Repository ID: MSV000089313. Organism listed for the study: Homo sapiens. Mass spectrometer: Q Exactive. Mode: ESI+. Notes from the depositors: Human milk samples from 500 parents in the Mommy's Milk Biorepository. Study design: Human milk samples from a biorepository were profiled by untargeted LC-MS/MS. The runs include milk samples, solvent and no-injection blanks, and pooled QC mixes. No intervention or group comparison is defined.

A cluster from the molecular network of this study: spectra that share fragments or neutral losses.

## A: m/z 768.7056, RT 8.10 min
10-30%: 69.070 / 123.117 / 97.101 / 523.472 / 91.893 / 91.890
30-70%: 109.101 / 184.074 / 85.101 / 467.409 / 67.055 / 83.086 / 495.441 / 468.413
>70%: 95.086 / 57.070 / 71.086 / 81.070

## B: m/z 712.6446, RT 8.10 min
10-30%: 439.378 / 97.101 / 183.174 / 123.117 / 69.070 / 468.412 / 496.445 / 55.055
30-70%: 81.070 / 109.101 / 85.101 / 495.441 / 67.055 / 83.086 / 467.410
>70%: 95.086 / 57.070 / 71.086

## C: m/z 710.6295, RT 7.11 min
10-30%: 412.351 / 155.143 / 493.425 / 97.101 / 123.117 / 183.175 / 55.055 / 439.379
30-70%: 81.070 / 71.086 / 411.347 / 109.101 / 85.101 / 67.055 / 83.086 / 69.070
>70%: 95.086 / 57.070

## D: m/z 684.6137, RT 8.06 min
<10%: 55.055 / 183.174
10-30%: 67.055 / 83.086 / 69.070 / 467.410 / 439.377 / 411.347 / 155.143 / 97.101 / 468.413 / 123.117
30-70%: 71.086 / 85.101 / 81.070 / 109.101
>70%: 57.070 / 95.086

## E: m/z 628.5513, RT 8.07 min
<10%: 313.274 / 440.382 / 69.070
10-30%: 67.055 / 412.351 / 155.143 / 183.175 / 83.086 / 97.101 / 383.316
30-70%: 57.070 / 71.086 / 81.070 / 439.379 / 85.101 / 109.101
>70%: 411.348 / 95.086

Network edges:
B vs C: delta m/z 2.015, +H2
C vs D: delta m/z 26.016, +C2H2
B vs E: delta m/z 84.093, +C6H12
A vs B: delta m/z 56.061, +C4H8

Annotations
C: Ion C43H84NO6+, likely [M+NH4]+ of C43H80O6; structure open. Class: Glycerolipids.
B: [M+NH4]+ of TG 40:0, C43H82O6 (rule-based lipid annotation).
D: Peaks explained: 109.101 C8H13+, 95.086 C7H11+, 85.101 C6H13+, 81.070 C6H9+, 71.086 C5H11+, 57.070 C4H9+. Tentative composition C41H82NO6+.
E: [M+NH4]+ of TG 34:0, C37H70O6 (rule-based lipid annotation).
A: Lipid: TG 44:0 (C47H90O6, [M+NH4]+).
